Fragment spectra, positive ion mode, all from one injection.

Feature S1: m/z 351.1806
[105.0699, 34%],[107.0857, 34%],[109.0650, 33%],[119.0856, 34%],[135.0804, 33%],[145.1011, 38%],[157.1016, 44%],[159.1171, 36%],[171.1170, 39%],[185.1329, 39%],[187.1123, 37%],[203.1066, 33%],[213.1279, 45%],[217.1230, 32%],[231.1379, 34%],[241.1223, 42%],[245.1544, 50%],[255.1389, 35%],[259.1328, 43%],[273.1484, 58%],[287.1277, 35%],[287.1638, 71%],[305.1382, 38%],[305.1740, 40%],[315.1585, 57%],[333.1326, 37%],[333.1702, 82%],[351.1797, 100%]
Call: Likely formula C19H26O6 ([M+H]+, ion C19H27O6+). (p = 0.93). tR 6.4 min.
Fragment ions: 351.1797: C19H27O6+ (precursor); 333.1702: C19H25O5+; 315.1585: C19H23O4+; 305.1740: C18H25O4+; 305.1382: C17H21O5+; 287.1638: C18H23O3+; 287.1277: C17H19O4+; 273.1484: C17H21O3+; 259.1328: C16H19O3+; 255.1389: C17H19O2+; 245.1544: C16H21O2+; 241.1223: C16H17O2+; 231.1379: C15H19O2+; 217.1230: C14H17O2+; 213.1279: C15H17O+; 203.1066: C13H15O2+; 187.1123: C13H15O+; 185.1329: C14H17+; 171.1170: C13H15+; 159.1171: C12H15+; 157.1016: C12H13+; 145.1011: C11H13+; 135.0804: C9H11O+; 119.0856: C9H11+; 109.0650: C7H9O+; 107.0857: C8H11+; 105.0699: C8H9+

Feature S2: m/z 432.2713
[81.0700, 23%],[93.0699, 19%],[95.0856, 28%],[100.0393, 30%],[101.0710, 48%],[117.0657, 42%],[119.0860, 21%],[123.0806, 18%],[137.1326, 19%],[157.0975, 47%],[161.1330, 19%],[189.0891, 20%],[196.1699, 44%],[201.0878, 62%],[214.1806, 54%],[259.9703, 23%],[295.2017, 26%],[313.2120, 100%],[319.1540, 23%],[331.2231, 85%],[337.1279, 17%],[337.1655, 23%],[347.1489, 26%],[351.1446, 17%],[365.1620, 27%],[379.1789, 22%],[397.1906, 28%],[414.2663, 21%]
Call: The ion is C20H38N3O7+. (p = 0.91). tR 6.4 min.
Fragment ions: 331.2231: C16H31N2O5+; 313.2120: C16H29N2O4+; 295.2017: C16H27N2O3+; 214.1806: C12H24NO2+; 201.0878: C8H13N2O4+; 196.1699: C12H22NO+; 189.0891: C10H11N3O+•; 161.1330: C12H17+; 157.0975: C7H13N2O2+; 137.1326: C10H17+; 123.0806: C8H11O+; 119.0860: C9H11+; 117.0657: C4H9N2O2+; 101.0710: C4H9N2O+; 100.0393: C4H6NO2+; 95.0856: C7H11+; 93.0699: C7H9+; 81.0700: C6H9+

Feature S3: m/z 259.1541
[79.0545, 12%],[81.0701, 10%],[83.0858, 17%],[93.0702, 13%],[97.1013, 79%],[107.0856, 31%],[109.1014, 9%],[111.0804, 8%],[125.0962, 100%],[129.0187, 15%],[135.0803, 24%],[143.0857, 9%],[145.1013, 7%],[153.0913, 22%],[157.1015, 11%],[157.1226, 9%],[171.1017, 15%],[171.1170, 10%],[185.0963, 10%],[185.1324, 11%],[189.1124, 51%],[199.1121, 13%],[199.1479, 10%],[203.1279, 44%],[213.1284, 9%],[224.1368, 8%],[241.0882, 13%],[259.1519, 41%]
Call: The ion is C13H23O5+. (p = 1.00). tR 6.4 min.
Fragment ions: 259.1519: C13H23O5+ (precursor); 203.1279: C10H19O4+; 189.1124: C9H17O4+; 171.1017: C9H15O3+; 157.1226: C9H17O2+; 157.1015: C12H13+; 153.0913: C9H13O2+; 145.1013: C11H13+; 143.0857: C11H11+; 135.0803: C9H11O+; 129.0187: C5H5O4+; 125.0962: C8H13O+; 111.0804: C7H11O+; 109.1014: C8H13+; 107.0856: C8H11+; 97.1013: C7H13+; 93.0702: C7H9+; 83.0858: C6H11+; 81.0701: C6H9+; 79.0545: C6H7+

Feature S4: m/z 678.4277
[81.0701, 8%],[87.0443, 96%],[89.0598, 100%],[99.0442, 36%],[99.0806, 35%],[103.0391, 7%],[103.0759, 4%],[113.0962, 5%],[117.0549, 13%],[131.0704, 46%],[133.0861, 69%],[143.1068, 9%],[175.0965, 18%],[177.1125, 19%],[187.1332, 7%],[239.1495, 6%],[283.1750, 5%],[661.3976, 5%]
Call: Likely formula C30H60O15 ([M+NH4]+, ion C30H64NO15+). (p = 0.98). tR 6.5 min.
Fragment ions: 283.1750: C12H27O7+; 239.1495: C10H23O6+; 187.1332: C10H19O3+; 177.1125: C8H17O4+; 175.0965: C8H15O4+; 143.1068: C8H15O2+; 133.0861: C6H13O3+; 131.0704: C6H11O3+; 117.0549: C5H9O3+; 113.0962: C7H13O+; 103.0391: C4H7O3+; 99.0806: C6H11O+; 99.0442: C5H7O2+; 89.0598: C4H9O2+; 87.0443: C4H7O2+; 81.0701: C6H9+

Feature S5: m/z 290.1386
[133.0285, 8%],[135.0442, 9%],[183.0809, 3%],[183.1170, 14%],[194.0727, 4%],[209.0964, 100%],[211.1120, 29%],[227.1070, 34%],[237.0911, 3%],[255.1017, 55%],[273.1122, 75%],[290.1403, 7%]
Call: Likely formula C16H16O4 ([M+NH4]+, ion C16H20NO4+). (p = 0.90). tR 6.5 min.
Fragment ions: 290.1403: C16H20NO4+ (precursor); 273.1122: C16H17O4+; 255.1017: C16H15O3+; 227.1070: C15H15O2+; 211.1120: C15H15O+; 209.0964: C15H13O+; 183.1170: C14H15+; 135.0442: C8H7O2+; 133.0285: C8H5O2+

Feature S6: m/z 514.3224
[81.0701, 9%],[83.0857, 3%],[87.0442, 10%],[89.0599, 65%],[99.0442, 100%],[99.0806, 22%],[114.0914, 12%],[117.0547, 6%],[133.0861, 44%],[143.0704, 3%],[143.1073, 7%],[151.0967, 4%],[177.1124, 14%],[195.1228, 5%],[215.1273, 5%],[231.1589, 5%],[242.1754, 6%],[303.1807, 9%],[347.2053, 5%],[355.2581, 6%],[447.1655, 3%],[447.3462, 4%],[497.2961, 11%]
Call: Likely formula C23H44O11 ([M+NH4]+, ion C23H48NO11+). (p = 0.94). tR 6.5 min.
Fragment ions: 497.2961: C23H45O11+; 242.1754: C13H24NO3+; 231.1589: C12H23O4+; 215.1273: C11H19O4+; 195.1228: C8H19O5+; 177.1124: C8H17O4+; 143.1073: C8H15O2+; 133.0861: C6H13O3+; 117.0547: C5H9O3+; 99.0806: C6H11O+; 99.0442: C5H7O2+; 89.0599: C4H9O2+; 87.0442: C4H7O2+; 81.0701: C6H9+

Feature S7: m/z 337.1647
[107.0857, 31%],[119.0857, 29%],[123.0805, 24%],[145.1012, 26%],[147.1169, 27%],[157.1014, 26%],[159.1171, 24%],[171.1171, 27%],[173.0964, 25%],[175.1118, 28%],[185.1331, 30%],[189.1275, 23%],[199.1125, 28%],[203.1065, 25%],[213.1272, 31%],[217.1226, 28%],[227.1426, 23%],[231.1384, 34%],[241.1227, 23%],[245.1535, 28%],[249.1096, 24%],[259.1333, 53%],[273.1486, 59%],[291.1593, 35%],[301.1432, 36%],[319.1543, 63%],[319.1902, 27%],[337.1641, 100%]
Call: The ion is C18H25O6+. (p = 1.00). tR 6.5 min.
Fragment ions: 337.1641: C18H25O6+ (precursor); 319.1543: C18H23O5+; 301.1432: C18H21O4+; 291.1593: C17H23O4+; 273.1486: C17H21O3+; 259.1333: C16H19O3+; 245.1535: C16H21O2+; 241.1227: C16H17O2+; 231.1384: C15H19O2+; 227.1426: C16H19O+; 217.1226: C14H17O2+; 213.1272: C15H17O+; 203.1065: C13H15O2+; 199.1125: C14H15O+; 189.1275: C13H17O+; 185.1331: C14H17+; 175.1118: C12H15O+; 173.0964: C12H13O+; 171.1171: C13H15+; 159.1171: C12H15+; 157.1014: C12H13+; 147.1169: C11H15+; 145.1012: C11H13+; 123.0805: C8H11O+; 119.0857: C9H11+; 107.0857: C8H11+

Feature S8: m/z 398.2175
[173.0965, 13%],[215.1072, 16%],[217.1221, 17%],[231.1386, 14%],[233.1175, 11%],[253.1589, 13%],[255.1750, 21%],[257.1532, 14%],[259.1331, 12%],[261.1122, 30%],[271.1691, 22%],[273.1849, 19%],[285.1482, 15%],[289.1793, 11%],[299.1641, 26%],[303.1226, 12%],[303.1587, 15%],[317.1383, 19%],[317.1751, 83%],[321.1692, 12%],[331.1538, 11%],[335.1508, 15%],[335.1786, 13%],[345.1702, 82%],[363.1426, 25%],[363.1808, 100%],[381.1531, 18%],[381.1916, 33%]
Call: Likely formula C20H28O7 ([M+NH4]+, ion C20H32NO7+). (p = 0.99). tR 6.5 min.
Fragment ions: 381.1916: C20H29O7+; 363.1808: C20H27O6+; 345.1702: C20H25O5+; 331.1538: C19H23O5+; 321.1692: C18H25O5+; 317.1751: C19H25O4+; 317.1383: C18H21O5+; 303.1587: C18H23O4+; 303.1226: C17H19O5+; 299.1641: C19H23O3+; 289.1793: C18H25O3+; 285.1482: C18H21O3+; 273.1849: C18H25O2+; 271.1691: C18H23O2+; 257.1532: C17H21O2+; 255.1750: C18H23O+; 253.1589: C18H21O+; 233.1175: C14H17O3+; 231.1386: C15H19O2+; 217.1221: C14H17O2+; 215.1072: C14H15O2+; 173.0965: C12H13O+

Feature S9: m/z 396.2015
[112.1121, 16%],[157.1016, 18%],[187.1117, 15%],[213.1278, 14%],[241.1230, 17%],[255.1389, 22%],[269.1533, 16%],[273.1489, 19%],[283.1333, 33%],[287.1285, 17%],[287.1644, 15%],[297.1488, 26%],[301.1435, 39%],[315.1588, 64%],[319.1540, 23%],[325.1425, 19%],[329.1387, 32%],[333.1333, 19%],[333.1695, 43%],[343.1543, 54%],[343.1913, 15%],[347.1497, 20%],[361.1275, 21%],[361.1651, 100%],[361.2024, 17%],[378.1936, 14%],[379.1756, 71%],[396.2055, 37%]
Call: The ion is C20H30NO7+. (p = 1.00). tR 6.5 min.
Fragment ions: 396.2055: C20H30NO7+ (precursor); 379.1756: C20H27O7+; 361.1651: C20H25O6+; 347.1497: C19H23O6+; 343.1543: C20H23O5+; 333.1695: C19H25O5+; 333.1333: C18H21O6+; 329.1387: C19H21O5+; 325.1425: C20H21O4+; 319.1540: C18H23O5+; 315.1588: C19H23O4+; 301.1435: C18H21O4+; 297.1488: C19H21O3+; 287.1644: C18H23O3+; 287.1285: C17H19O4+; 283.1333: C18H19O3+; 273.1489: C17H21O3+; 269.1533: C18H21O2+; 255.1389: C17H19O2+; 213.1278: C15H17O+; 187.1117: C13H15O+; 157.1016: C12H13+

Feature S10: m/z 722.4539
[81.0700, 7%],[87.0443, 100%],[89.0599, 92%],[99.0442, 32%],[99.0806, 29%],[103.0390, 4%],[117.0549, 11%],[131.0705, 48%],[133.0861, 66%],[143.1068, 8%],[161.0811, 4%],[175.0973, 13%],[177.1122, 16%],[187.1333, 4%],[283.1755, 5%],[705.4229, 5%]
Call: Likely formula C32H64O16 ([M+NH4]+, ion C32H68NO16+). (p = 0.98). tR 6.5 min.
Fragment ions: 283.1755: C12H27O7+; 187.1333: C10H19O3+; 177.1122: C8H17O4+; 175.0973: C8H15O4+; 161.0811: C7H13O4+; 143.1068: C8H15O2+; 133.0861: C6H13O3+; 131.0705: C6H11O3+; 117.0549: C5H9O3+; 103.0390: C4H7O3+; 99.0806: C6H11O+; 99.0442: C5H7O2+; 89.0599: C4H9O2+; 87.0443: C4H7O2+; 81.0700: C6H9+

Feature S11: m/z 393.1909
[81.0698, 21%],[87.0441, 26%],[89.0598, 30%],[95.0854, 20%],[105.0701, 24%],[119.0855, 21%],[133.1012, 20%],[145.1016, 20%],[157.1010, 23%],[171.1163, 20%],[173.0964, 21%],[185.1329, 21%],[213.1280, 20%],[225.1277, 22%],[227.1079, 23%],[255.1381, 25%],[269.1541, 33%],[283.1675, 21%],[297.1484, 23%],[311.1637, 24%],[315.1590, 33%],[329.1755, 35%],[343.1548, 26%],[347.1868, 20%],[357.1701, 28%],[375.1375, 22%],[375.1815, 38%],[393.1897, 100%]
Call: The ion is C21H29O7+. (p = 0.99). tR 6.6 min.
Fragment ions: 393.1897: C21H29O7+ (precursor); 375.1815: C21H27O6+; 357.1701: C21H25O5+; 347.1868: C20H27O5+; 343.1548: C20H23O5+; 329.1755: C20H25O4+; 315.1590: C19H23O4+; 311.1637: C20H23O3+; 297.1484: C19H21O3+; 269.1541: C18H21O2+; 255.1381: C17H19O2+; 227.1079: C15H15O2+; 225.1277: C16H17O+; 213.1280: C15H17O+; 185.1329: C14H17+; 173.0964: C12H13O+; 171.1163: C13H15+; 157.1010: C12H13+; 145.1016: C11H13+; 133.1012: C10H13+; 119.0855: C9H11+; 105.0701: C8H9+; 95.0854: C7H11+; 89.0598: C4H9O2+; 87.0441: C4H7O2+; 81.0698: C6H9+

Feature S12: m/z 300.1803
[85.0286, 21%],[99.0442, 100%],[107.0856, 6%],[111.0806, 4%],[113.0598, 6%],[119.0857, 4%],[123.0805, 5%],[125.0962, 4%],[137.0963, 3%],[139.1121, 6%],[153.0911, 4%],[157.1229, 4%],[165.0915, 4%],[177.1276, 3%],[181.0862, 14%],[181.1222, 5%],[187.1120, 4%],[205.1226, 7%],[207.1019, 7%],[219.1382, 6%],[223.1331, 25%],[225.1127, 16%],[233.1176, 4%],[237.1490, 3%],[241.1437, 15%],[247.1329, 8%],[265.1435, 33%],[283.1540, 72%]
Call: Likely formula C15H22O5 ([M+NH4]+, ion C15H26NO5+). (p = 0.94). tR 6.6 min.
Fragment ions: 283.1540: C15H23O5+; 265.1435: C15H21O4+; 247.1329: C15H19O3+; 241.1437: C13H21O4+; 225.1127: C12H17O4+; 223.1331: C13H19O3+; 219.1382: C14H19O2+; 207.1019: C12H15O3+; 205.1226: C13H17O2+; 187.1120: C13H15O+; 181.1222: C11H17O2+; 181.0862: C10H13O3+; 153.0911: C9H13O2+; 139.1121: C9H15O+; 125.0962: C8H13O+; 123.0805: C8H11O+; 113.0598: C6H9O2+; 111.0806: C7H11O+; 107.0856: C8H11+; 99.0442: C5H7O2+; 85.0286: C4H5O2+

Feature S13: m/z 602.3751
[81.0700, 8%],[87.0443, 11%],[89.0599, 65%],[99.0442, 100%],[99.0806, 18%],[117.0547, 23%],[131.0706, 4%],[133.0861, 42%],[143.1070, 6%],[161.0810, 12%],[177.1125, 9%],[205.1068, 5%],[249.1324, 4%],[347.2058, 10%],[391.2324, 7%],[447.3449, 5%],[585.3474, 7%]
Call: Likely formula C27H52O13 ([M+NH4]+, ion C27H56NO13+). (p = 0.98). tR 6.6 min.
Fragment ions: 585.3474: C27H53O13+; 205.1068: C9H17O5+; 177.1125: C8H17O4+; 161.0810: C7H13O4+; 143.1070: C8H15O2+; 133.0861: C6H13O3+; 117.0547: C5H9O3+; 99.0806: C6H11O+; 99.0442: C5H7O2+; 89.0599: C4H9O2+; 87.0443: C4H7O2+; 81.0700: C6H9+

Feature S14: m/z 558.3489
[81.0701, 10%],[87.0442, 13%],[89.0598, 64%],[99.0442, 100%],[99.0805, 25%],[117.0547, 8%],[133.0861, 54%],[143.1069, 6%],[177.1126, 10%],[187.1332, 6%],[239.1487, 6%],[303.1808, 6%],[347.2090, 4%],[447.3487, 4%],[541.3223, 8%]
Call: Likely formula C25H48O12 ([M+NH4]+, ion C25H52NO12+). (p = 0.98). tR 6.6 min.
Fragment ions: 541.3223: C25H49O12+; 303.1808: C15H27O6+; 239.1487: C10H23O6+; 187.1332: C10H19O3+; 177.1126: C8H17O4+; 143.1069: C8H15O2+; 133.0861: C6H13O3+; 117.0547: C5H9O3+; 99.0805: C6H11O+; 99.0442: C5H7O2+; 89.0598: C4H9O2+; 87.0442: C4H7O2+; 81.0701: C6H9+

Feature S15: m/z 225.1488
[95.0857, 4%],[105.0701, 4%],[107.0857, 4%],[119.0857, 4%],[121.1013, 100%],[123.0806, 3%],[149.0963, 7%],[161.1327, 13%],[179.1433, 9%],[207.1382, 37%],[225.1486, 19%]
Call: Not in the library, but it fragments like 2-Methyl-3-methoxy-4-phenylbutyric acid (COC(Cc1ccccc1)C(C)C(=O)O) offset by +16.0313 = +CH4. That gives C13H20O3 ([M+H]+). The formula is firmer than the structure. tR 6.6 min.
Fragment ions: 225.1486: C13H21O3+ (precursor); 207.1382: C13H19O2+; 179.1433: C12H19O+; 161.1327: C12H17+; 149.0963: C10H13O+; 123.0806: C8H11O+; 121.1013: C9H13+; 119.0857: C9H11+; 107.0857: C8H11+; 105.0701: C8H9+; 95.0857: C7H11+

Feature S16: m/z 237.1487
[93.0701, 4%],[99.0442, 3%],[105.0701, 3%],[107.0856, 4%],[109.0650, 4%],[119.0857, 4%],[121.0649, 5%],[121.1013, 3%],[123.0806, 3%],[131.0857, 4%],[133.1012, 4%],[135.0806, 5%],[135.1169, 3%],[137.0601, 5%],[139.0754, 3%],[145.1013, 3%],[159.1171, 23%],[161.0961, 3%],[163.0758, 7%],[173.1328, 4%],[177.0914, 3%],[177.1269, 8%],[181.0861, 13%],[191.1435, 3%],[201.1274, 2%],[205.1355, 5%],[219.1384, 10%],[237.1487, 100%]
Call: Likely formula C14H20O3 ([M+H]+, ion C14H21O3+). (p = 0.90). tR 6.6 min.
Fragment ions: 237.1487: C14H21O3+ (precursor); 219.1384: C14H19O2+; 201.1274: C14H17O+; 191.1435: C13H19O+; 181.0861: C10H13O3+; 177.1269: C12H17O+; 177.0914: C11H13O2+; 173.1328: C13H17+; 163.0758: C10H11O2+; 161.0961: C11H13O+; 159.1171: C12H15+; 145.1013: C11H13+; 139.0754: C8H11O2+; 137.0601: C8H9O2+; 135.1169: C10H15+; 135.0806: C9H11O+; 133.1012: C10H13+; 131.0857: C10H11+; 123.0806: C8H11O+; 121.1013: C9H13+; 121.0649: C8H9O+; 119.0857: C9H11+; 109.0650: C7H9O+; 107.0856: C8H11+; 105.0701: C8H9+; 99.0442: C5H7O2+; 93.0701: C7H9+

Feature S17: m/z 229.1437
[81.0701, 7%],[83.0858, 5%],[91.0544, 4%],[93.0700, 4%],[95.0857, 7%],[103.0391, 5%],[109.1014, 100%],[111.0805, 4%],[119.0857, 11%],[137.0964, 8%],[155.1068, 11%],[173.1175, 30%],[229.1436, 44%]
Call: Likely formula C12H20O4 ([M+H]+, ion C12H21O4+). (p = 0.92). tR 6.6 min.
Fragment ions: 229.1436: C12H21O4+ (precursor); 173.1175: C9H17O3+; 155.1068: C9H15O2+; 137.0964: C9H13O+; 119.0857: C9H11+; 111.0805: C7H11O+; 109.1014: C8H13+; 103.0391: C4H7O3+; 95.0857: C7H11+; 91.0544: C7H7+; 83.0858: C6H11+; 81.0701: C6H9+

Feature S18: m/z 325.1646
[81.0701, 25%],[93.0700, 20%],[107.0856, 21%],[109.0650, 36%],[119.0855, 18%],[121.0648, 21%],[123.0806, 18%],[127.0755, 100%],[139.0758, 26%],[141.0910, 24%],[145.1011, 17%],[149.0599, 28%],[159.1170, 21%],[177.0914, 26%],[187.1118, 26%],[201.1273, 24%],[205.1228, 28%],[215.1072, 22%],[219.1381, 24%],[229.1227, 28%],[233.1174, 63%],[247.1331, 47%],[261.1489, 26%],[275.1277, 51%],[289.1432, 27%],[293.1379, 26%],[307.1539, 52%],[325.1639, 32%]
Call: Likely formula C17H24O6 ([M+H]+, ion C17H25O6+). (p = 0.86). tR 6.6 min.
Fragment ions: 325.1639: C17H25O6+ (precursor); 307.1539: C17H23O5+; 293.1379: C16H21O5+; 289.1432: C17H21O4+; 275.1277: C16H19O4+; 261.1489: C16H21O3+; 247.1331: C15H19O3+; 233.1174: C14H17O3+; 229.1227: C15H17O2+; 219.1381: C14H19O2+; 215.1072: C14H15O2+; 205.1228: C13H17O2+; 201.1273: C14H17O+; 187.1118: C13H15O+; 177.0914: C11H13O2+; 159.1170: C12H15+; 149.0599: C9H9O2+; 145.1011: C11H13+; 141.0910: C8H13O2+; 139.0758: C8H11O2+; 127.0755: C7H11O2+; 123.0806: C8H11O+; 121.0648: C8H9O+; 119.0855: C9H11+; 109.0650: C7H9O+; 107.0856: C8H11+; 93.0700: C7H9+; 81.0701: C6H9+

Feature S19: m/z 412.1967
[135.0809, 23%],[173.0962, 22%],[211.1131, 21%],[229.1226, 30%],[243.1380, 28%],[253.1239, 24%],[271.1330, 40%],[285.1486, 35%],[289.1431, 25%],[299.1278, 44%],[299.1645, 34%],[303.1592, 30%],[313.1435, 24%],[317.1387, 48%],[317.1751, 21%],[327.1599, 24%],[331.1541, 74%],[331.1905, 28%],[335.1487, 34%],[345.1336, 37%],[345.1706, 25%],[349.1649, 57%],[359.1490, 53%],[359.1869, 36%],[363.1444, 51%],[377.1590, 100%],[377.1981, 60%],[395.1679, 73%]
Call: Likely formula C20H26O8 ([M+NH4]+, ion C20H30NO8+). (p = 0.97). tR 6.6 min.
Fragment ions: 377.1590: C20H25O7+; 363.1444: C19H23O7+; 359.1490: C20H23O6+; 349.1649: C19H25O6+; 345.1336: C19H21O6+; 335.1487: C18H23O6+; 331.1541: C19H23O5+; 317.1751: C19H25O4+; 317.1387: C18H21O5+; 313.1435: C19H21O4+; 303.1592: C18H23O4+; 299.1645: C19H23O3+; 299.1278: C18H19O4+; 289.1431: C17H21O4+; 285.1486: C18H21O3+; 271.1330: C17H19O3+; 243.1380: C16H19O2+; 229.1226: C15H17O2+; 173.0962: C12H13O+; 135.0809: C9H11O+

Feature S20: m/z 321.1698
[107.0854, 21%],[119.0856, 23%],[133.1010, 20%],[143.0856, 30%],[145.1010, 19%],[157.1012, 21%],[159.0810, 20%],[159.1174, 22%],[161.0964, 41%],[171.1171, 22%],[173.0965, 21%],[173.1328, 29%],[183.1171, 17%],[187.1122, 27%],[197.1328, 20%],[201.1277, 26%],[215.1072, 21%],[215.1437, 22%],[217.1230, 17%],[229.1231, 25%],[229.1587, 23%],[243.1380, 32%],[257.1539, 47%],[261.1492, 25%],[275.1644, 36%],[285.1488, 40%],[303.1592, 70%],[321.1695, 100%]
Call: The ion is C18H25O5+. (p = 1.00). tR 6.6 min.
Fragment ions: 321.1695: C18H25O5+ (precursor); 303.1592: C18H23O4+; 285.1488: C18H21O3+; 275.1644: C17H23O3+; 261.1492: C16H21O3+; 257.1539: C17H21O2+; 243.1380: C16H19O2+; 229.1587: C16H21O+; 229.1231: C15H17O2+; 217.1230: C14H17O2+; 215.1437: C15H19O+; 215.1072: C14H15O2+; 201.1277: C14H17O+; 197.1328: C15H17+; 187.1122: C13H15O+; 183.1171: C14H15+; 173.1328: C13H17+; 173.0965: C12H13O+; 171.1171: C13H15+; 161.0964: C11H13O+; 159.1174: C12H15+; 159.0810: C11H11O+; 157.1012: C12H13+; 145.1010: C11H13+; 143.0856: C11H11+; 133.1010: C10H13+; 119.0856: C9H11+; 107.0854: C8H11+

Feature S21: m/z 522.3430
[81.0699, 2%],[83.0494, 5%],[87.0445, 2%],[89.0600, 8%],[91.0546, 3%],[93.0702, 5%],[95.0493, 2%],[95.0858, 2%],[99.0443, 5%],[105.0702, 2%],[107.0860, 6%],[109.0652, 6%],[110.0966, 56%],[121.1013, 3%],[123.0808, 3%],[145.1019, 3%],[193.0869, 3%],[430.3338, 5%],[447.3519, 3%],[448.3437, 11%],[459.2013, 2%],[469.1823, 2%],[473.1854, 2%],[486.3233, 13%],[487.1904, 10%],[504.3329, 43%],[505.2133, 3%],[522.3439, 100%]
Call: The ion is C29H48NO7+. (p = 1.00). tR 6.7 min.
Fragment ions: 522.3439: C29H48NO7+ (precursor); 504.3329: C29H46NO6+; 486.3233: C29H44NO5+; 448.3437: C27H46NO4+; 430.3338: C27H44NO3+; 193.0869: C11H13O3+; 145.1019: C11H13+; 123.0808: C8H11O+; 121.1013: C9H13+; 110.0966: C7H12N+; 109.0652: C7H9O+; 107.0860: C8H11+; 105.0702: C8H9+; 99.0443: C5H7O2+; 95.0493: C6H7O+; 93.0702: C7H9+; 91.0546: C7H7+; 87.0445: C4H7O2+; 83.0494: C5H7O+; 81.0699: C6H9+

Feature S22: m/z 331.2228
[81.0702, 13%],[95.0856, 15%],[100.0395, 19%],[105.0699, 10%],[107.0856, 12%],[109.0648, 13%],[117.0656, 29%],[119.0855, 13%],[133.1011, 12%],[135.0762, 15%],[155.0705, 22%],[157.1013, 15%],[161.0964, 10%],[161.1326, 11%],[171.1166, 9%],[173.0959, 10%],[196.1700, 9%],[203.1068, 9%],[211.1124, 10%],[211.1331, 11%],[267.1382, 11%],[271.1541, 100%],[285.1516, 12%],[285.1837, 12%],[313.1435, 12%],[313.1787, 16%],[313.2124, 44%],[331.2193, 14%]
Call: Best formula C16H30N2O5 as [M+H]+; not identified further. tR 6.7 min.
Fragment ions: 331.2193: C16H31N2O5+ (precursor); 313.2124: C16H29N2O4+; 271.1541: C14H23O5+; 211.1331: C12H19O3+; 203.1068: C13H15O2+; 196.1700: C12H22NO+; 173.0959: C12H13O+; 171.1166: C13H15+; 161.1326: C12H17+; 161.0964: C11H13O+; 157.1013: C12H13+; 155.0705: C8H11O3+; 135.0762: C4H11N2O3+; 133.1011: C10H13+; 119.0855: C9H11+; 117.0656: C4H9N2O2+; 109.0648: C7H9O+; 107.0856: C8H11+; 105.0699: C8H9+; 100.0395: C4H6NO2+; 95.0856: C7H11+; 81.0702: C6H9+

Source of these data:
Study organism: Coral reef
Study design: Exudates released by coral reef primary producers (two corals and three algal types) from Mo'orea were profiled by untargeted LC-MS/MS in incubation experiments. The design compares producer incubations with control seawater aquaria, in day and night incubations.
Sample: material: seawater exudate (dissolved organic matter); setting: coral reef, Mo'orea (mesocosm incubation)
Dataset: IIN - Coral Reef Metabolites Moorea
Keywords: GNPS, iin, coral reef, Moorea
